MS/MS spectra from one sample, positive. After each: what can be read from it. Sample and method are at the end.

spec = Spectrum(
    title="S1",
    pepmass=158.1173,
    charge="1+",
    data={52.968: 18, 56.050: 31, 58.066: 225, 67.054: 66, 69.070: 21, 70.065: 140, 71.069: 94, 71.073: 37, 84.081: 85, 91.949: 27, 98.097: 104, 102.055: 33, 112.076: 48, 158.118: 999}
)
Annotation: The ion is C8H16NO2+. Eluted at 10.8 min. Collision energy 53.
Peak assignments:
- 56.050 C3H6N+
- 58.066 C3H8N+
- 67.054 C5H7+ loss of C3H9NO2
- 69.070 C5H9+ loss of C3H7NO2
- 70.065 C4H8N+ loss of C4H8O2
- 84.081 C5H10N+ loss of C3H6O2
- 98.097 C6H12N+ loss of C2H4O2
- 102.055 C4H8NO2+ loss of C4H8
- 112.076 C6H10NO+ loss of C2H6O
- 158.118 C8H16NO2+ precursor

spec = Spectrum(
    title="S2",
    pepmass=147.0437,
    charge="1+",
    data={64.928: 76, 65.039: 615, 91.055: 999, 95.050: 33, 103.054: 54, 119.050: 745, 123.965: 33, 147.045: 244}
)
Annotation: The ion is C9H7O2+. Eluted at 10.0 min. Collision energy 53.
Peak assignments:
- 65.039 C5H5+ loss of C4H2O2
- 91.055 C7H7+ loss of C2O2
- 103.054 C8H7+ loss of CO2
- 119.050 C8H7O+ loss of CO
- 147.045 C9H7O2+ precursor

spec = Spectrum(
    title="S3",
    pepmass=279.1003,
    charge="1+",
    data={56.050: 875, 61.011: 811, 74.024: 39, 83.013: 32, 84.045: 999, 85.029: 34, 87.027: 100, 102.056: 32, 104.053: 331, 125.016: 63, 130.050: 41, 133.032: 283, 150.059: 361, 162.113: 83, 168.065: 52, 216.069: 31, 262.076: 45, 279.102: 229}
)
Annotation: C10H18N2O5S, [M+H]+: gamma-Glutamylmethionine or an isomer (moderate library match). CSCCC(NC(=O)CCC(N)C(=O)O)C(=O)O. Eluted at 10.9 min. Collision energy 53.
Peak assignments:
- 56.050 C3H6N+
- 61.011 C2H5S+
- 84.045 C4H6NO+
- 87.027 C4H7S+
- 102.056 C4H8NO2+
- 104.053 C4H10NS+
- 130.050 C5H8NO3+
- 133.032 C5H9O2S+
- 150.059 C5H12NO2S+
- 168.065 C8H10NO3+
- 279.102 C10H19N2O5S+ precursor

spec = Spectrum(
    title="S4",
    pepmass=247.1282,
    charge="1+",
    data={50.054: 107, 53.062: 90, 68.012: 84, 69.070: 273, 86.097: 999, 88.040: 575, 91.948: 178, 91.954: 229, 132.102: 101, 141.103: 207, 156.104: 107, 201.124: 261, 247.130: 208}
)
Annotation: Likely formula C10H18N2O5 ([M+H]+, ion C10H19N2O5+). Likely class: Carboxylic acids and derivatives. Eluted at 9.8 min. Collision energy 53.
Peak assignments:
- 68.012 C3H2NO+
- 69.070 C5H9+
- 86.097 C5H12N+
- 88.040 C3H6NO2+
- 132.102 C6H14NO2+
- 141.103 C7H13N2O+
- 201.124 C9H17N2O3+ loss of CH2O2
- 247.130 C10H19N2O5+ precursor

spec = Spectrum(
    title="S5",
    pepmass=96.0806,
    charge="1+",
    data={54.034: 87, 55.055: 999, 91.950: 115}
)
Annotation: The ion is C6H10N+. Eluted at 9.7 min. Collision energy 53.
Peak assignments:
- 54.034 C3H4N+ loss of C3H6
- 55.055 C4H7+ loss of C2H3N

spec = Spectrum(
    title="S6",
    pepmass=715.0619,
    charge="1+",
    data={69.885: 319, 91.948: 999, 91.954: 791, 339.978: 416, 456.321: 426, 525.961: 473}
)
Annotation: No confident match or formula. Eluted at 9.7 min. Collision energy 53.

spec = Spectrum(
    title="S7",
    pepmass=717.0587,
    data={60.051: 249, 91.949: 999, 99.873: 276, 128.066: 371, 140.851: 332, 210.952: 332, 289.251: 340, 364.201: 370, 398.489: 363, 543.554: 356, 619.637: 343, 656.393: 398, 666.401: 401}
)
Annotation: Unassigned. Eluted at 10.1 min. Collision energy 53.

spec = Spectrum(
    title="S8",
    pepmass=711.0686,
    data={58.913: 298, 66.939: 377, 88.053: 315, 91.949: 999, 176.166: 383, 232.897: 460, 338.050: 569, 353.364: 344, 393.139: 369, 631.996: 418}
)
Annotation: Not annotated. Eluted at 9.7 min. Collision energy 53.

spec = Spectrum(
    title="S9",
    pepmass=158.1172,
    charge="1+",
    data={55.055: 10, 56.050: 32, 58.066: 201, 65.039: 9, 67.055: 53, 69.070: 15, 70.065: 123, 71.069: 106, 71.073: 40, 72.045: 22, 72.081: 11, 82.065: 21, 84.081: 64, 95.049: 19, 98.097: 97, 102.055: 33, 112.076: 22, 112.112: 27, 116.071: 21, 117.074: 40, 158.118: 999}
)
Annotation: The ion is C8H16NO2+. Eluted at 10.4 min. Collision energy 53.
Peak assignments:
- 55.055 C4H7+
- 56.050 C3H6N+
- 58.066 C3H8N+
- 65.039 C5H5+ loss of C3H11NO2
- 67.055 C5H7+ loss of C3H9NO2
- 69.070 C5H9+ loss of C3H7NO2
- 70.065 C4H8N+ loss of C4H8O2
- 72.045 C3H6NO+ loss of C5H10O
- 72.081 C4H10N+ loss of C4H6O2
- 82.065 C5H8N+ loss of C3H8O2
- 84.081 C5H10N+ loss of C3H6O2
- 95.049 C6H7O+ loss of C2H9NO
- 98.097 C6H12N+ loss of C2H4O2
- 102.055 C4H8NO2+ loss of C4H8
- 112.076 C6H10NO+ loss of C2H6O
- 112.112 C7H14N+ loss of CH2O2
- 116.071 C5H10NO2+ loss of C3H6
- 158.118 C8H16NO2+ precursor

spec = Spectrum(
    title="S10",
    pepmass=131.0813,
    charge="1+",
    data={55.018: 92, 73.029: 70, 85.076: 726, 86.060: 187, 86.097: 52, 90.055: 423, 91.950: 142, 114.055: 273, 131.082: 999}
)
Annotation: The ion is C5H11N2O2+. Likely class: Carboxylic acids and derivatives. Eluted at 9.8 min. Collision energy 53.
Peak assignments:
- 55.018 C3H3O+ loss of C2H8N2O
- 73.029 C3H5O2+ loss of C2H6N2
- 85.076 C4H9N2+ loss of CH2O2
- 86.060 C4H8NO+ loss of CH3NO
- 90.055 C3H8NO2+ loss of C2H3N
- 114.055 C5H8NO2+ loss of NH3
- 131.082 C5H11N2O2+ precursor

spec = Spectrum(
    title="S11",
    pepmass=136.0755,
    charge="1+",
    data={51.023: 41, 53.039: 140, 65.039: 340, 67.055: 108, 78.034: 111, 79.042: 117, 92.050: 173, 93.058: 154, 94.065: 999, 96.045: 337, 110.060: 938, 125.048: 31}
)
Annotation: The ion is C8H10NO+. Eluted at 10.0 min. Collision energy 53.
Peak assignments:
- 51.023 C4H3+ loss of C4H7NO
- 53.039 C4H5+ loss of C4H5NO
- 65.039 C5H5+ loss of C3H5NO
- 67.055 C5H7+ loss of C3H3NO
- 78.034 C5H4N+ loss of C3H6O
- 79.042 C5H5N+•
- 92.050 C6H6N+ loss of C2H4O
- 93.058 C6H7N+•
- 94.065 C6H8N+ loss of C2H2O
- 96.045 C5H6NO+ loss of C3H4
- 110.060 C6H8NO+ loss of C2H2

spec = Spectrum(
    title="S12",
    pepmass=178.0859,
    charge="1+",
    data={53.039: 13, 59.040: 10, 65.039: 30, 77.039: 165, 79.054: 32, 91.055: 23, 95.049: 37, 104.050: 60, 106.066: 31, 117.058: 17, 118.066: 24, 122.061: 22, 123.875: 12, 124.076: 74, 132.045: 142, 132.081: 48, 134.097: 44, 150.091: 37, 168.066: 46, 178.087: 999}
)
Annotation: The ion is C10H12NO2+. Eluted at 10.4 min. Collision energy 53.
Peak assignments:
- 53.039 C4H5+
- 65.039 C5H5+
- 77.039 C6H5+
- 79.054 C6H7+ loss of C4H5NO2
- 91.055 C7H7+ loss of C3H5NO2
- 95.049 C6H7O+ loss of C4H5NO
- 104.050 C7H6N+ loss of C3H6O2
- 106.066 C7H8N+ loss of C3H4O2
- 117.058 C8H7N+•
- 118.066 C8H8N+ loss of C2H4O2
- 122.061 C7H8NO+ loss of C3H4O
- 124.076 C7H10NO+ loss of C3H2O
- 132.045 C8H6NO+ loss of C2H6O
- 132.081 C9H10N+ loss of CH2O2
- 134.097 C9H12N+ loss of CO2
- 150.091 C9H12NO+ loss of CO
- 178.087 C10H12NO2+ precursor

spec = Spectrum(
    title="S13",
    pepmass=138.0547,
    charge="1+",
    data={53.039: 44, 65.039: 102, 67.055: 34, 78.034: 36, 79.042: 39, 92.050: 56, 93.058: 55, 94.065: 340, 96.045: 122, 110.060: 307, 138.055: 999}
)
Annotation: The ion is C7H8NO2+. Likely class: Pyridines and derivatives. Eluted at 10.4 min. Collision energy 53.
Peak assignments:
- 53.039 C4H5+ loss of C3H3NO2
- 65.039 C5H5+ loss of C2H3NO2
- 67.055 C5H7+ loss of C2HNO2
- 78.034 C5H4N+ loss of C2H4O2
- 79.042 C5H5N+•
- 92.050 C6H6N+ loss of CH2O2
- 93.058 C6H7N+•
- 94.065 C6H8N+ loss of CO2
- 96.045 C5H6NO+ loss of C2H2O
- 110.060 C6H8NO+ loss of CO
- 138.055 C7H8NO2+ precursor

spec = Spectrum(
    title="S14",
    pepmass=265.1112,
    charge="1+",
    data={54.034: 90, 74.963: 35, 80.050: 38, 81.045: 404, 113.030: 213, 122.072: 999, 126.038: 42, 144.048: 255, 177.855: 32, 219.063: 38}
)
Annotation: C12H17N4OS, seen as [M]+. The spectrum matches Thiamine, Cc1ncc(C[n+]2csc(CCO)c2C)c(=N)[nH]1 (MSI level 2). Regioisomers cannot be ruled out by MS2. Class: Organoheterocyclic compounds > Diazines. Eluted at 10.6 min. Collision energy 53.
Peak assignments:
- 54.034 C3H4N+
- 80.050 C5H6N+
- 81.045 C4H5N2+
- 122.072 C6H8N3+ from *Cc1cnc(C)[nH]c1=N
- 126.038 C6H8NS+
- 144.048 C6H10NOS+

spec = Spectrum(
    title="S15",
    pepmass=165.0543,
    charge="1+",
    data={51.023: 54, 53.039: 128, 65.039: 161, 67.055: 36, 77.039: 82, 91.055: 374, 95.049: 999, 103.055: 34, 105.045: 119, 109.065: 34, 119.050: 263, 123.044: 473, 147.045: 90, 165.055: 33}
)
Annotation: The ion is C9H9O3+. Eluted at 9.9 min. Collision energy 53.
Peak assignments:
- 51.023 C4H3+
- 53.039 C4H5+
- 65.039 C5H5+
- 77.039 C6H5+ loss of C3H4O3
- 91.055 C7H7+ loss of C2H2O3
- 95.049 C6H7O+ loss of C3H2O2
- 119.050 C8H7O+ loss of CH2O2
- 123.044 C7H7O2+ loss of C2H2O
- 147.045 C9H7O2+ loss of H2O
- 165.055 C9H9O3+ precursor

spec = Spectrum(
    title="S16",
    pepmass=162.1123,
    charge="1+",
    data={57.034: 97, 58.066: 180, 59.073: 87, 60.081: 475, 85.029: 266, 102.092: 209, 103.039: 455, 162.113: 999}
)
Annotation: The ion is C7H16NO3+. Likely class: Organonitrogen compounds. Eluted at 10.9 min. Collision energy 53.
Peak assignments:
- 57.034 C3H5O+
- 58.066 C3H8N+
- 60.081 C3H10N+
- 85.029 C4H5O2+ loss of C3H11NO
- 102.092 C5H12NO+ loss of C2H4O2
- 103.039 C4H7O3+ loss of C3H9N
- 162.113 C7H16NO3+ precursor

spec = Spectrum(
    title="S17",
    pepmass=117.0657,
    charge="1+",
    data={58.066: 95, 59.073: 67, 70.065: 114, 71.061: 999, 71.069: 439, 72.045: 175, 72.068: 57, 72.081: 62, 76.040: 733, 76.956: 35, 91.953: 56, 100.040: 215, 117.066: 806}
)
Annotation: The ion is C4H9N2O2+. Likely class: Carboxylic acids and derivatives. Eluted at 10.9 min. Collision energy 53.
Peak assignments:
- 58.066 C3H8N+ loss of CHNO2
- 71.061 C3H7N2+ loss of CH2O2
- 72.045 C3H6NO+ loss of CH3NO
- 76.040 C2H6NO2+ loss of C2H3N
- 100.040 C4H6NO2+ loss of NH3
- 117.066 C4H9N2O2+ precursor

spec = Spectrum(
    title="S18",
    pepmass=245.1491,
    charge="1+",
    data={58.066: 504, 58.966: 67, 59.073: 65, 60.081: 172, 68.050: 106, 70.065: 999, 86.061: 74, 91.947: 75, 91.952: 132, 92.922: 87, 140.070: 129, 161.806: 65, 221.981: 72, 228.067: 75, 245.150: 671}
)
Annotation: The ion is C11H21N2O4+. Likely class: Carboxylic acids and derivatives. Eluted at 10.4 min. Collision energy 53.
Peak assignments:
- 58.066 C3H8N+
- 60.081 C3H10N+
- 68.050 C4H6N+
- 70.065 C4H8N+
- 86.061 C4H8NO+
- 140.070 C7H10NO2+
- 245.150 C11H21N2O4+ precursor

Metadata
Species: Rattus norvegicus
Instrument: Thermo Q Exactive Orbitrap
This injection: time: 3 weeks treatment; health: control (group housed); material: serum; dose: 15 mg/kg/day; treatment: fluoxetine; chromatography: HILIC; SeQuant ZIC-HILIC (150 x 2.1mm,5um)
Dataset: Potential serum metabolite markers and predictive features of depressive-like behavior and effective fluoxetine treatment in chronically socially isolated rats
